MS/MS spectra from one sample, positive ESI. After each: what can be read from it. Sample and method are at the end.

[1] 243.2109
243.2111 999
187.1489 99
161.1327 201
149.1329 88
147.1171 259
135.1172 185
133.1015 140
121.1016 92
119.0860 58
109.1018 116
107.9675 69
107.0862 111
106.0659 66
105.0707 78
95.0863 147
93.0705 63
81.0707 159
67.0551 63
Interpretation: Ion formula C18H27+; adduct and structure open. Retention 17.0 min.
Peaks: m/z 243.2111 C18H27+ (precursor) | m/z 187.1489 C14H19+ (C4H8 lost) | m/z 161.1327 C12H17+ (C6H10 lost) | m/z 149.1329 C11H17+ (C7H10 lost) | m/z 147.1171 C11H15+ (C7H12 lost) | m/z 135.1172 C10H15+ | m/z 133.1015 C10H13+ | m/z 121.1016 C9H13+ | m/z 119.0860 C9H11+ | m/z 109.1018 C8H13+ | m/z 107.0862 C8H11+ | m/z 105.0707 C8H9+ | m/z 95.0863 C7H11+ | m/z 93.0705 C7H9+ | m/z 81.0707 C6H9+ | m/z 67.0551 C5H7+

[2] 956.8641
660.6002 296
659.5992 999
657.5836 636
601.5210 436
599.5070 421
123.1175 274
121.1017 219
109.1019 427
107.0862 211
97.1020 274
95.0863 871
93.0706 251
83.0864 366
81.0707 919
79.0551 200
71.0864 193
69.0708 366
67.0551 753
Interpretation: Ion formula C61H114NO6+; adduct and structure open. Class: Glycerolipids. Retention 17.1 min.
Peaks: m/z 659.5992 C43H79O4+ | m/z 657.5836 C43H77O4+ | m/z 601.5210 C39H69O4+ | m/z 599.5070 C39H67O4+ | m/z 123.1175 C9H15+ | m/z 121.1017 C9H13+ | m/z 109.1019 C8H13+ | m/z 107.0862 C8H11+ | m/z 97.1020 C7H13+ | m/z 95.0863 C7H11+ | m/z 93.0706 C7H9+ | m/z 83.0864 C6H11+ | m/z 81.0707 C6H9+ | m/z 79.0551 C6H7+ | m/z 71.0864 C5H11+ | m/z 69.0708 C5H9+ | m/z 67.0551 C5H7+

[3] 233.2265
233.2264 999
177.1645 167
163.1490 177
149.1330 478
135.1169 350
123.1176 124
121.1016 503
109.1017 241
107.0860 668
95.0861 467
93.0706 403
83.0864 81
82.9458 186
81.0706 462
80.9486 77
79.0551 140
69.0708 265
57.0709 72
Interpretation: Ion formula C17H29+; adduct and structure open. Retention 17.0 min.
Peaks: m/z 233.2264 C17H29+ (precursor) | m/z 177.1645 C13H21+ (C4H8 lost) | m/z 163.1490 C12H19+ (C5H10 lost) | m/z 149.1330 C11H17+ (C6H12 lost) | m/z 135.1169 C10H15+ (C7H14 lost) | m/z 123.1176 C9H15+ | m/z 121.1016 C9H13+ | m/z 109.1017 C8H13+ | m/z 107.0860 C8H11+ | m/z 95.0861 C7H11+ | m/z 93.0706 C7H9+ | m/z 83.0864 C6H11+ | m/z 81.0706 C6H9+ | m/z 79.0551 C6H7+ | m/z 69.0708 C5H9+ | m/z 57.0709 C4H9+
Possible structures for C17H30O [M+H-H2O]+ (probability): 11% heptadeca-7,9,12-trien-6-ol, CCCCC=CCC=CC=CC(O)CCCCC | 4% C=CCCCCCC(O)C=CC=CCCCCC (in silico) | 85% none of these

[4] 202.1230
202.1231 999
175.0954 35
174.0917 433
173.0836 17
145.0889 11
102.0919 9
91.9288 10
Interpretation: Ion formula C13H16NO+; adduct and structure open. Retention 17.1 min.
Peaks: m/z 202.1231 C13H16NO+ (precursor) | m/z 174.0917 C11H12NO+ (C2H4 lost)

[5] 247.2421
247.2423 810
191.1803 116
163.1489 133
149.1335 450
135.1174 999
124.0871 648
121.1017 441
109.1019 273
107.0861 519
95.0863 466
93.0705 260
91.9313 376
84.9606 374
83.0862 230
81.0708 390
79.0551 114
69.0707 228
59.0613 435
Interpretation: Ion formula C18H31+; adduct and structure open. Retention 17.0 min.
Peaks: m/z 247.2423 C18H31+ (precursor) | m/z 191.1803 C14H23+ (C4H8 lost) | m/z 163.1489 C12H19+ (C6H12 lost) | m/z 149.1335 C11H17+ (C7H14 lost) | m/z 135.1174 C10H15+ | m/z 121.1017 C9H13+ | m/z 109.1019 C8H13+ | m/z 107.0861 C8H11+ | m/z 95.0863 C7H11+ | m/z 93.0705 C7H9+ | m/z 83.0862 C6H11+ | m/z 81.0708 C6H9+ | m/z 79.0551 C6H7+ | m/z 69.0707 C5H9+

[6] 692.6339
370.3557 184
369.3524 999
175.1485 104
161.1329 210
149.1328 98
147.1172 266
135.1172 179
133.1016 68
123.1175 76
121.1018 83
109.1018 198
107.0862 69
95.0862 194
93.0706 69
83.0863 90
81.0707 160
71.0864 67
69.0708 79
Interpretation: cholesteryl ester; CE 20:3; C47H78O2; [M+NH4]+. Retention 17.0 min.
Peaks: m/z 369.3524 C27H45+ | m/z 175.1485 C13H19+ | m/z 161.1329 C12H17+ | m/z 149.1328 C11H17+ | m/z 147.1172 C11H15+ | m/z 135.1172 C10H15+ | m/z 133.1016 C10H13+ | m/z 123.1175 C9H15+ | m/z 121.1018 C9H13+ | m/z 109.1018 C8H13+ | m/z 107.0862 C8H11+ | m/z 95.0862 C7H11+ | m/z 93.0706 C7H9+ | m/z 83.0863 C6H11+ | m/z 81.0707 C6H9+ | m/z 71.0864 C5H11+ | m/z 69.0708 C5H9+

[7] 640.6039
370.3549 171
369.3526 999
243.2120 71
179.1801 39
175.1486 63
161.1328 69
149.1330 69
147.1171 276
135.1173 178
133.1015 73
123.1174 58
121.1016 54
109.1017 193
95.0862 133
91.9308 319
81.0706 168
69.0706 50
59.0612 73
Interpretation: cholesteryl ester; CE 16:1; C43H74O2; [M+NH4]+. Retention 17.0 min.
Peaks: m/z 369.3526 C27H45+ | m/z 243.2120 C18H27+ | m/z 175.1486 C13H19+ | m/z 161.1328 C12H17+ | m/z 149.1330 C11H17+ | m/z 147.1171 C11H15+ | m/z 135.1173 C10H15+ | m/z 133.1015 C10H13+ | m/z 123.1174 C9H15+ | m/z 121.1016 C9H13+ | m/z 109.1017 C8H13+ | m/z 95.0862 C7H11+ | m/z 81.0706 C6H9+ | m/z 69.0706 C5H9+

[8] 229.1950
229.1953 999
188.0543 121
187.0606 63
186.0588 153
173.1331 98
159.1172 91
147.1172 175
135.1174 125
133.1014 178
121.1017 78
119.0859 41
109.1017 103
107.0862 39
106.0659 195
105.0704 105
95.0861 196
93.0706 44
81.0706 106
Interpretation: Ion formula C17H25+; adduct and structure open. Retention 17.0 min.
Peaks: m/z 229.1953 C17H25+ (precursor) | m/z 173.1331 C13H17+ (C4H8 lost) | m/z 159.1172 C12H15+ (C5H10 lost) | m/z 147.1172 C11H15+ (C6H10 lost) | m/z 135.1174 C10H15+ (C7H10 lost) | m/z 133.1014 C10H13+ (C7H12 lost) | m/z 121.1017 C9H13+ | m/z 119.0859 C9H11+ | m/z 109.1017 C8H13+ | m/z 107.0862 C8H11+ | m/z 105.0704 C8H9+ | m/z 95.0861 C7H11+ | m/z 93.0706 C7H9+ | m/z 81.0706 C6H9+

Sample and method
Organism: Homo sapiens
Instrument: Q-Exactive
Preparation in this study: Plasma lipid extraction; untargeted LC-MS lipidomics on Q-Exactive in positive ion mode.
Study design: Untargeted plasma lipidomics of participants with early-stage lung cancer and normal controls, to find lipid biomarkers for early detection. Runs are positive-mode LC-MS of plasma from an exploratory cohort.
Material: plasma
Clinical group: early-stage lung cancer
Method: positive mode LC-MS, Q-Exactive
Dataset: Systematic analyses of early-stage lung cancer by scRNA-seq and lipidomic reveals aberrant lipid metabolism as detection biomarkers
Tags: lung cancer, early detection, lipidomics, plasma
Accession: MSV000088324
